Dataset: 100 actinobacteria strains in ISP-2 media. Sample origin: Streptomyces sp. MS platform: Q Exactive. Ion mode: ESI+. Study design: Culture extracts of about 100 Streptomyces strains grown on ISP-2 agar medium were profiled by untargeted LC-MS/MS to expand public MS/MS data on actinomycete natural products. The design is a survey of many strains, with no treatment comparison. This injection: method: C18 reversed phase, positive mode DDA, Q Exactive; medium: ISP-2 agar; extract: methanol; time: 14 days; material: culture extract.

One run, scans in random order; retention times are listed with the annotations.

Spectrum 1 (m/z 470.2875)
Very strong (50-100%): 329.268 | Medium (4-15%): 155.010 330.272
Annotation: Composition C21H45NO8P+; not identified further. Estimated probability 1.00. Retention 6.7 min.
Peak assignments: 155.010 C3H8O5P+; 329.268 C19H37O4+

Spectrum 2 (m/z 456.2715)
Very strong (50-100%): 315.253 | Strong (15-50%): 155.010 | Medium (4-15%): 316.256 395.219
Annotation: Composition C20H43NO8P+; not identified further. Estimated probability 1.00. Retention 6.3 min.
Peak assignments: 155.010 C3H8O5P+; 315.253 C18H35O4+; 395.219 C18H36O7P+ (loss of C2H7NO)

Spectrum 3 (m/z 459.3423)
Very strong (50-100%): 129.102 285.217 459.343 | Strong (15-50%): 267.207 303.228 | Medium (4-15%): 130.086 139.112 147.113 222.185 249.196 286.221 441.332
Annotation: Ion C24H47N2O6+, likely [M+H]+ of C24H46N2O6; structure open. Estimated probability 1.00. Retention 5.5 min.
Peak assignments: 129.102 C6H13N2O+; 130.086 C6H12NO2+; 139.112 C9H15O+; 147.113 C6H15N2O2+; 222.185 C14H24NO+; 249.196 C15H25N2O+; 267.207 C15H27N2O2+; 285.217 C15H29N2O3+; 303.228 C15H31N2O4+; 441.332 C24H45N2O5+ (loss of H2O); 459.343 C24H47N2O6+ (precursor)

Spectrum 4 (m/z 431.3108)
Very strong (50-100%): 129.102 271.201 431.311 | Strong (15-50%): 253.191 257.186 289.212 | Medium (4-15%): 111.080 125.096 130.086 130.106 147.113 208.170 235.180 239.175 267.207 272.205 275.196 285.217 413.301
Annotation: Ion C22H43N2O6+, likely [M+H]+ of C22H42N2O6; structure open. Estimated probability 1.00. Retention 4.8 min.
Peak assignments: 111.080 C7H11O+; 125.096 C8H13O+; 129.102 C6H13N2O+; 130.086 C6H12NO2+; 147.113 C6H15N2O2+; 208.170 C13H22NO+; 235.180 C14H23N2O+; 239.175 C13H23N2O2+; 253.191 C14H25N2O2+; 257.186 C13H25N2O3+; 267.207 C15H27N2O2+; 271.201 C14H27N2O3+; 275.196 C13H27N2O4+; 285.217 C15H29N2O3+; 289.212 C14H29N2O4+; 413.301 C22H41N2O5+ (loss of H2O); 431.311 C22H43N2O6+ (precursor)

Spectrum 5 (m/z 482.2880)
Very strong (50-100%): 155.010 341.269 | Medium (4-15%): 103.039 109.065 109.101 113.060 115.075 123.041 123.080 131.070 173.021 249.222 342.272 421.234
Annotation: Composition C22H45NO8P+; not identified further. Estimated probability 0.99. Retention 6.6 min.
Peak assignments: 103.039 C4H7O3+; 109.065 C7H9O+; 109.101 C8H13+; 113.060 C6H9O2+; 115.075 C6H11O2+; 131.070 C6H11O3+; 155.010 C3H8O5P+; 173.021 C3H10O6P+; 249.222 C17H29O+; 341.269 C20H37O4+; 421.234 C20H38O7P+ (loss of C2H7NO)

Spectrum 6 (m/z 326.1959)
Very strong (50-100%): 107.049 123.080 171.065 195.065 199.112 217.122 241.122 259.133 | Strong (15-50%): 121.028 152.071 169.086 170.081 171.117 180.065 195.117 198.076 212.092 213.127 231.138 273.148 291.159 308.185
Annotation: Composition C17H28NO5+; not identified further. Estimated probability 1.00. Retention 4.4 min.
Peak assignments: 107.049 C7H7O+; 121.028 C7H5O2+; 152.071 C8H10NO2+; 169.086 C9H13O3+; 170.081 C8H12NO3+; 171.065 C8H11O4+; 171.117 C13H15+; 180.065 C9H10NO3+; 195.065 C10H11O4+; 195.117 C15H15+; 198.076 C9H12NO4+; 199.112 C14H15O+; 212.092 C10H14NO4+; 213.127 C15H17O+; 217.122 C14H17O2+; 231.138 C15H19O2+ (loss of C2H9NO3); 241.122 C16H17O2+ (loss of CH11NO3); 259.133 C16H19O3+ (loss of CH9NO2); 273.148 C17H21O3+ (loss of 2 H2O + NH3); 291.159 C17H23O4+ (loss of H2O + NH3); 308.185 C17H26NO4+ (loss of H2O)

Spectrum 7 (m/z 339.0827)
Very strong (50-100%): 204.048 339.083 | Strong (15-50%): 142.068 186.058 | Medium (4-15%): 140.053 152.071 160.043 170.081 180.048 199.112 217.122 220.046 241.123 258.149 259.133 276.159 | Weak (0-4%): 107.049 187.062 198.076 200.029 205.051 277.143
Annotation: Ion C15H19N2O3S2+, likely [M+H]+ of C15H18N2O3S2; structure open. Likely class: Carboxylic acids and derivatives. Estimated probability 0.96. Retention 4.3 min.
Peak assignments: 107.049 C7H7O+; 140.053 C7H10NS+; 142.068 C7H12NS+; 152.071 C8H10NO2+; 160.043 C6H10NO2S+; 170.081 C8H12NO3+; 180.048 C9H10NOS+; 186.058 C8H12NO2S+; 199.112 C14H15O+; 204.048 C11H10NOS+; 217.122 C14H17O2+; 220.046 C8H14NO2S2+; 339.083 C15H19N2O3S2+ (precursor)

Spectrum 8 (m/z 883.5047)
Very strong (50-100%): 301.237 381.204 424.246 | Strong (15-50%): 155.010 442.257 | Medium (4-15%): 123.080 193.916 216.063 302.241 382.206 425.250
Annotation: Composition C38H81N2O16P2+; not identified further. Likely class: Glycerophospholipids. This ion alone may not settle the call. Estimated probability 0.90. Retention 5.9 min.
Peak assignments: 155.010 C3H8O5P+; 216.063 C5H15NO6P+; 301.237 C17H33O4+

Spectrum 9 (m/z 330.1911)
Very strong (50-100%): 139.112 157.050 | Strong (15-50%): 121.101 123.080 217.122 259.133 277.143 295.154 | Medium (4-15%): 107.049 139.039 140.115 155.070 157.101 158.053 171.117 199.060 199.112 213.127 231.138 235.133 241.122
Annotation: Ion C16H28NO6+, likely [M+NH4]+ of C16H24O6; structure open. Estimated probability 0.99. Retention 4.2 min.
Peak assignments: 107.049 C7H7O+; 121.101 C9H13+; 139.039 C7H7O3+; 139.112 C9H15O+; 155.070 C8H11O3+; 157.050 C7H9O4+; 157.101 C12H13+; 171.117 C13H15+; 199.060 C9H11O5+; 199.112 C14H15O+; 213.127 C15H17O+; 217.122 C14H17O2+; 231.138 C15H19O2+ (loss of CH9NO4); 235.133 C14H19O3+ (loss of C2H9NO3); 241.122 C16H17O2+ (loss of H11NO4); 259.133 C16H19O3+ (loss of H9NO3); 277.143 C16H21O4+ (loss of 2 H2O + NH3); 295.154 C16H23O5+ (loss of H2O + NH3)

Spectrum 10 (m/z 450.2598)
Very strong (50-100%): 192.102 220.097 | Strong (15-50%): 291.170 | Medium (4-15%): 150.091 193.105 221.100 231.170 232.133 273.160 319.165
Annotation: Ion C23H36N3O6+, likely [M+H]+ of C23H35N3O6; structure open. Estimated probability 0.99. Retention 4.2 min.
Peak assignments: 150.091 C9H12NO+; 192.102 C11H14NO2+; 220.097 C12H14NO3+; 231.170 C11H23N2O3+; 232.133 C14H18NO2+; 273.160 C16H21N2O2+; 291.170 C16H23N2O3+; 319.165 C17H23N2O4+

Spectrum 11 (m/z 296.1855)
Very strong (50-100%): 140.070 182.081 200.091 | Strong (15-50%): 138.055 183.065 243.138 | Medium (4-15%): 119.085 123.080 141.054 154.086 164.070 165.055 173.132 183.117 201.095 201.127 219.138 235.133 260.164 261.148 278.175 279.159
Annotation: Composition C16H26NO4+; not identified further. Estimated probability 1.00. Retention 4.5 min.
Peak assignments: 119.085 C9H11+; 138.055 C7H8NO2+; 140.070 C7H10NO2+; 141.054 C7H9O3+; 154.086 C8H12NO2+; 164.070 C9H10NO2+; 165.055 C9H9O3+; 173.132 C13H17+; 182.081 C9H12NO3+; 183.065 C9H11O4+; 183.117 C14H15+; 200.091 C9H14NO4+ (loss of C7H12); 201.127 C14H17O+ (loss of C2H9NO3); 219.138 C14H19O2+ (loss of C2H7NO2); 235.133 C14H19O3+ (loss of C2H7NO); 243.138 C16H19O2+ (loss of 2 H2O + NH3); 260.164 C16H22NO2+ (loss of 2 H2O); 261.148 C16H21O3+ (loss of H2O + NH3); 278.175 C16H24NO3+ (loss of H2O); 279.159 C16H23O4+ (loss of NH3)

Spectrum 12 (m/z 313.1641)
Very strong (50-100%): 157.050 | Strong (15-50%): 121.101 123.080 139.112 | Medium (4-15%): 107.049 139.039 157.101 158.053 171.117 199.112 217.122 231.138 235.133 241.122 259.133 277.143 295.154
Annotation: Ion C16H25O6+, likely [M+H]+ of C16H24O6; structure open. Estimated probability 0.87. Retention 4.2 min.
Peak assignments: 107.049 C7H7O+; 121.101 C9H13+; 139.039 C7H7O3+; 139.112 C9H15O+; 157.050 C7H9O4+; 157.101 C12H13+; 171.117 C13H15+; 199.112 C14H15O+; 217.122 C14H17O2+ (loss of C2H8O4); 231.138 C15H19O2+ (loss of CH6O4); 235.133 C14H19O3+ (loss of C2H6O3); 241.122 C16H17O2+ (loss of H8O4); 259.133 C16H19O3+ (loss of 3 H2O); 277.143 C16H21O4+ (loss of 2 H2O); 295.154 C16H23O5+ (loss of H2O)

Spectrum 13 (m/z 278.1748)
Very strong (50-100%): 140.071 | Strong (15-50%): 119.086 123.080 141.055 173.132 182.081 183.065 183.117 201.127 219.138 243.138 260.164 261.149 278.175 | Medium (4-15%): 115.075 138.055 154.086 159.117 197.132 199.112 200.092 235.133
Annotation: Composition C16H24NO3+; not identified further. Estimated probability 1.00. Retention 4.5 min.
Peak assignments: 115.075 C6H11O2+; 119.086 C9H11+; 138.055 C7H8NO2+; 140.071 C7H10NO2+; 141.055 C7H9O3+; 154.086 C8H12NO2+; 159.117 C12H15+; 173.132 C13H17+; 182.081 C9H12NO3+ (loss of C7H12); 183.117 C14H15+ (loss of C2H9NO3); 197.132 C15H17+ (loss of CH7NO3); 199.112 C14H15O+ (loss of C2H9NO2); 201.127 C14H17O+ (loss of C2H7NO2); 219.138 C14H19O2+ (loss of C2H5NO); 235.133 C14H19O3+ (loss of C2H5N); 243.138 C16H19O2+ (loss of H2O + NH3); 260.164 C16H22NO2+ (loss of H2O); 261.149 C16H21O3+ (loss of NH3); 278.175 C16H24NO3+ (precursor)

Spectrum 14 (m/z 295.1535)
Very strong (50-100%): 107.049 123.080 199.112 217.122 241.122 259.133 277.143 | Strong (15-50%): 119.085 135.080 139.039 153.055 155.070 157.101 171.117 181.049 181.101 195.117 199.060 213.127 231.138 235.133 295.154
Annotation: Composition C16H23O5+; not identified further. Estimated probability 1.00. Retention 4.9 min.
Peak assignments: 107.049 C7H7O+; 119.085 C9H11+; 135.080 C9H11O+; 139.039 C7H7O3+; 153.055 C8H9O3+; 155.070 C8H11O3+; 157.101 C12H13+; 171.117 C13H15+; 181.049 C9H9O4+; 181.101 C14H13+; 195.117 C15H15+; 199.060 C9H11O5+ (loss of C7H12); 199.112 C14H15O+ (loss of C2H8O4); 213.127 C15H17O+ (loss of CH6O4); 217.122 C14H17O2+ (loss of C2H6O3); 231.138 C15H19O2+ (loss of CH2O2 + H2O); 235.133 C14H19O3+ (loss of C2H4O2); 241.122 C16H17O2+ (loss of 3 H2O); 259.133 C16H19O3+ (loss of 2 H2O); 277.143 C16H21O4+ (loss of H2O); 295.154 C16H23O5+ (precursor)

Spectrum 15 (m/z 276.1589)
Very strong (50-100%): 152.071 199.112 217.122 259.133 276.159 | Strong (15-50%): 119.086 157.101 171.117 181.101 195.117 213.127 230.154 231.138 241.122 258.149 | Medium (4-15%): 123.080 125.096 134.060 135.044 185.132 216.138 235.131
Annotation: Composition C16H22NO3+; not identified further. Estimated probability 1.00. Retention 4.2 min.
Peak assignments: 119.086 C9H11+; 125.096 C8H13O+; 134.060 C8H8NO+; 135.044 C8H7O2+; 152.071 C8H10NO2+; 157.101 C12H13+; 171.117 C13H15+; 181.101 C14H13+ (loss of C2H9NO3); 185.132 C14H17+ (loss of C2H5NO3); 195.117 C15H15+ (loss of CH7NO3); 199.112 C14H15O+ (loss of C2H7NO2); 213.127 C15H17O+ (loss of CH5NO2); 216.138 C14H18NO+ (loss of C2H4O2); 217.122 C14H17O2+ (loss of C2H5NO); 230.154 C15H20NO+ (loss of CH2O2); 231.138 C15H19O2+ (loss of CH3NO); 241.122 C16H17O2+ (loss of H2O + NH3); 258.149 C16H20NO2+ (loss of H2O); 259.133 C16H19O3+ (loss of NH3); 276.159 C16H22NO3+ (precursor)

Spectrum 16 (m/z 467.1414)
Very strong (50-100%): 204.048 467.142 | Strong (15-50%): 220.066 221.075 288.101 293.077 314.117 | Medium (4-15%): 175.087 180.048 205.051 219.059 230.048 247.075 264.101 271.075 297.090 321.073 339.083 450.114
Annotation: Ion C20H27N4O5S2+, likely [M+H]+ of C20H26N4O5S2; structure open. Likely class: Carboxylic acids and derivatives. Estimated probability 0.95. Retention 4.6 min.
Peak assignments: 175.087 C10H11N2O+; 180.048 C9H10NOS+; 204.048 C11H10NOS+; 219.059 C11H11N2OS+; 220.066 C11H12N2OS+•; 221.075 C11H13N2OS+; 230.048 C9H12NO4S+; 293.077 C14H17N2OS2+; 297.090 C13H17N2O4S+; 314.117 C13H20N3O4S+; 321.073 C15H17N2O2S2+; 339.083 C15H19N2O3S2+; 450.114 C20H24N3O5S2+ (loss of NH3); 467.142 C20H27N4O5S2+ (precursor)

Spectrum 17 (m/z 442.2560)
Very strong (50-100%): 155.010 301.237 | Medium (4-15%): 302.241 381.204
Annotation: Composition C19H41NO8P+; not identified further. Estimated probability 1.00. Retention 6.0 min.
Peak assignments: 155.010 C3H8O5P+; 301.237 C17H33O4+; 381.204 C17H34O7P+ (loss of C2H7NO)

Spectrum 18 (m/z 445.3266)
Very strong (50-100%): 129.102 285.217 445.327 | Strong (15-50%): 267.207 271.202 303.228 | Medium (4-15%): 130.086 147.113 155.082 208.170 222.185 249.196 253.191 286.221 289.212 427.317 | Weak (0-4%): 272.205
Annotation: Ion C23H45N2O6+, likely [M+H]+ of C23H44N2O6; structure open. Estimated probability 1.00. Retention 5.1 min.
Peak assignments: 129.102 C6H13N2O+; 130.086 C6H12NO2+; 147.113 C6H15N2O2+; 155.082 C7H11N2O2+; 208.170 C13H22NO+; 222.185 C14H24NO+; 253.191 C14H25N2O2+; 267.207 C15H27N2O2+; 271.202 C14H27N2O3+; 285.217 C15H29N2O3+; 289.212 C14H29N2O4+; 303.228 C15H31N2O4+; 427.317 C23H43N2O5+ (loss of H2O); 445.327 C23H45N2O6+ (precursor)

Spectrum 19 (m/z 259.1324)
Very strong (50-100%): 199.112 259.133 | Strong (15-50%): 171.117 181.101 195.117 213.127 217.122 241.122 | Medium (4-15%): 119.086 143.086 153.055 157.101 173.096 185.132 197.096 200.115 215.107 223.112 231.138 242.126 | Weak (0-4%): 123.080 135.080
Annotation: Composition C16H19O3+; not identified further. Estimated probability 1.00. Retention 4.3 min.
Peak assignments: 119.086 C9H11+; 135.080 C9H11O+; 143.086 C11H11+; 153.055 C8H9O3+; 157.101 C12H13+; 171.117 C13H15+ (loss of C3H4O3); 173.096 C12H13O+ (loss of C4H6O2); 181.101 C14H13+ (loss of C2H6O3); 185.132 C14H17+ (loss of C2H2O3); 195.117 C15H15+ (loss of CH2O2 + H2O); 197.096 C14H13O+ (loss of C2H6O2); 199.112 C14H15O+ (loss of C2H4O2); 213.127 C15H17O+ (loss of CH2O2); 215.107 C14H15O2+ (loss of C2H4O); 217.122 C14H17O2+ (loss of C2H2O); 223.112 C16H15O+ (loss of 2 H2O); 231.138 C15H19O2+ (loss of CO); 241.122 C16H17O2+ (loss of H2O); 259.133 C16H19O3+ (precursor)
